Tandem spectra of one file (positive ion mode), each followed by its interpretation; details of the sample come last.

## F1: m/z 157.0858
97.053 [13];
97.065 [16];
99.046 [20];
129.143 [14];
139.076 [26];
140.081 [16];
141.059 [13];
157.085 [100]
Ion formula probably C8H13O3+. Eluted at 2.1 min.
Annotated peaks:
- 157.085 C8H13O3+ precursor
- 139.076 C8H11O2+
- 99.046 C5H7O2+
- 97.065 C6H9O+

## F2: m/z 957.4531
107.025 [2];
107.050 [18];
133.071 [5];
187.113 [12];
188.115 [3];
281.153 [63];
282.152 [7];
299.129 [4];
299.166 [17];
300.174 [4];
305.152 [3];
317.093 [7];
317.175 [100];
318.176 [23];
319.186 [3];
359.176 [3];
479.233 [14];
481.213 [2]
Ion formula C50H69O18+; adduct and structure open. Eluted at 3.2 min.
Annotated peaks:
- 317.175 C19H25O4+
- 317.093 C24H13O+
- 299.166 C19H23O3+
- 281.153 C19H21O2+
- 187.113 C13H15O+
- 107.050 C7H7O+
Possible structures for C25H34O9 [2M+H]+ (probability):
- OCC1OC(OC(CCc2ccc(O)cc2)CC(O)CCc2ccc(O)cc2)C(O)C(O)C1O: 30%
- other: 70%

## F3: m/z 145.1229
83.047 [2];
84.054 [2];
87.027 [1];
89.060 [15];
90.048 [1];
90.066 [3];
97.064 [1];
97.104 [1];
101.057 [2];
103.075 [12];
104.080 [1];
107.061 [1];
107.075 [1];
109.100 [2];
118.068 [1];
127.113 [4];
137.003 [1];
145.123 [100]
Ion C8H17O2+, likely [M+H]+ of C8H16O2; structure open. Eluted at 4.6 min.
Annotated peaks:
- 145.123 C8H17O2+ precursor
- 127.113 C8H15O+
- 109.100 C8H13+
- 103.075 C5H11O2+
- 97.064 C6H9O+
- 83.047 C5H7O+
Possible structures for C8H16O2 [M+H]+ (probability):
- Methyl heptanoate, CCCCCCC(=O)OC: 30%
- octanoate, CCCCCCCC(=O)O: 30%
- Methyl 2-methylhexanoate, CCCCC(C)C(=O)OC: 4%
- 6-Methylheptanoic acid, CC(C)CCCCC(=O)O: 4%
- 2-Methylheptanoic acid, CCCCCC(C)C(=O)O: 3%
- other: 29%

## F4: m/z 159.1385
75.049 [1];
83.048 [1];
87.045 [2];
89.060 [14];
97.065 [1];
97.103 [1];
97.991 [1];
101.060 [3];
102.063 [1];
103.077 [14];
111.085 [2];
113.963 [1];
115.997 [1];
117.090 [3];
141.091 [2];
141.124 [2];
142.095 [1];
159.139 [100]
Ion C9H19O2+, likely [M+H]+ of C9H18O2; structure open. Eluted at 5.0 min.
Annotated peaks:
- 159.139 C9H19O2+ precursor
- 117.090 C6H13O2+
- 103.077 C5H11O2+
- 101.060 C5H9O2+
- 97.065 C6H9O+
- 87.045 C4H7O2+
- 83.048 C5H7O+
Possible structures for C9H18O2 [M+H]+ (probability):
- 7-methyloctanoic acid, CC(C)CCCCCC(=O)O: 9%
- Perlargonic acid, CCCCCCCCC(=O)O: 6%
- 4-Methyl-octanoic Acid, CCCCC(C)CCC(=O)O: 5%
- 2-methyloctanoic acid, CCCCCCC(C)C(=O)O: 4%
- 6-methyloctanoic acid, CCC(C)CCCCC(=O)O: 4%
- other: 72%

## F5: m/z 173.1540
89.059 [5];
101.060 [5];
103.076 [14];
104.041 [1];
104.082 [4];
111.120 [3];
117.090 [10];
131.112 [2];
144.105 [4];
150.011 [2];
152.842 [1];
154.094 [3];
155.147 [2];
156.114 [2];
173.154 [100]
Ion C10H21O2+, likely [M+H]+ of C10H20O2; structure open. Eluted at 5.5 min.
Annotated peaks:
- 173.154 C10H21O2+ precursor
- 117.090 C6H13O2+
- 103.076 C5H11O2+
- 101.060 C5H9O2+
Possible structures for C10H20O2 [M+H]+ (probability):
- Methyl nonanoate, CCCCCCCCC(=O)OC: 38%
- Capric acid, CCCCCCCCCC(=O)O: 9%
- 3-Methylbutyl 2-methylbutanoate, CCC(C)C(=O)OCCC(C)C: 7%
- other: 46%

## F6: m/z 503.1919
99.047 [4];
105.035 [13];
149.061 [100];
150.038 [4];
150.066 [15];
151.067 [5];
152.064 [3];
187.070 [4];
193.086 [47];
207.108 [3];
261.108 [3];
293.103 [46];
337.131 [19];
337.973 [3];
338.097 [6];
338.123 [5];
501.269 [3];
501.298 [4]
Ion C26H31O10+, likely [M+H]+ of C26H30O10; structure open. Eluted at 5.6 min.
Annotated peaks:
- 337.131 C17H21O7+
- 293.103 C15H17O6+
- 193.086 C11H13O3+
- 149.061 C9H9O2+
- 105.035 C7H5O+
Possible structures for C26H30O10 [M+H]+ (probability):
- O=C(CCC(=O)OCCOCCOC(=O)c1ccccc1)OCCOCCOC(=O)c1ccccc1 (in silico): 22%
- other: 78%

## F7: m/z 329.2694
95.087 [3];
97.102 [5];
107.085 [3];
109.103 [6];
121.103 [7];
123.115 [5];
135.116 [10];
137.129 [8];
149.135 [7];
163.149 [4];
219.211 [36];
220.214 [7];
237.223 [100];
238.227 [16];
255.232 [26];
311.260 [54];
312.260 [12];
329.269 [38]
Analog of Ceratodictyol (CCCCCCCCCCC(O)C=CCCCOCC(O)CO); mass difference -2.0157, -H2. Formula C19H36O4, [M+H]+. Suggests two fewer hydrogens (one more ring or double bond). Treat the relationship as a lead only. Eluted at 6.6 min.
Annotated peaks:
- 329.269 C19H37O4+ precursor
- 311.260 C19H35O3+
- 255.232 C16H31O2+
- 237.223 C16H29O+
- 219.211 C16H27+
- 163.149 C12H19+
- 135.116 C10H15+
- 123.115 C9H15+
- 109.103 C8H13+
- 107.085 C8H11+
- 97.102 C7H13+
- 95.087 C7H11+

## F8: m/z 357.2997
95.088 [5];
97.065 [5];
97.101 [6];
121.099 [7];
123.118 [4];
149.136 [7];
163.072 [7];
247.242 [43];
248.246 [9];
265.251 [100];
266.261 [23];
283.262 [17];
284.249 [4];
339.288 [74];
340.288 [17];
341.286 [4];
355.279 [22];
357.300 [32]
[M+H]+ of C21H40O4. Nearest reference: MG 18:1; the fit is partial. Compound class: monoacylglycerol. Eluted at 7.3 min.
Annotated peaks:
- 357.300 C21H41O4+ precursor
- 339.288 C21H39O3+
- 283.262 C18H35O2+
- 265.251 C18H33O+
- 247.242 C18H31+
- 123.118 C9H15+
- 97.101 C7H13+
- 97.065 C6H9O+

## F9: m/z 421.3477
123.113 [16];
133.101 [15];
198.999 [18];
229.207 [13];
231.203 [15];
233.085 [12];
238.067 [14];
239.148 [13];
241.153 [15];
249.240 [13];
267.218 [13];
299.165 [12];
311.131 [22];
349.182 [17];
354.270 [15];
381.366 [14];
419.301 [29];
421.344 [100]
No confident match or formula. Eluted at 8.2 min.

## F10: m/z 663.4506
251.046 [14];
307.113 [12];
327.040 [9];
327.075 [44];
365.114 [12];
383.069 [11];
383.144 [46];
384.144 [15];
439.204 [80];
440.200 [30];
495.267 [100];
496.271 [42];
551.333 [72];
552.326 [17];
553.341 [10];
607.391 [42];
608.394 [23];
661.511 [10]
C42H63O4P, [M+H]+: Tris(2,4-di-tert-butylphenyl)phosphate or an isomer (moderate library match). CC(C)(C)c1ccc(OP(=O)(Oc2ccc(C(C)(C)C)cc2C(C)(C)C)Oc2ccc(C(C)(C)C)cc2C(C)(C)C)c(C(C)(C)C)c1. (Organic phosphoric acids and derivatives). Eluted at 8.7 min.
Annotated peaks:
- 607.391 C38H56O4P+
- 551.333 C34H48O4P+
- 495.267 C30H40O4P+
- 439.204 C26H32O4P+
- 383.144 C22H24O4P+
- 327.075 C18H16O4P+

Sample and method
Source given for the study: environmental samples
Acquired on: maXis
Setting: temperate forest facility
Method: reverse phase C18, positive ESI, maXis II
Material: soil swab near human cadaver
Treatment: cadaver decomposition
Data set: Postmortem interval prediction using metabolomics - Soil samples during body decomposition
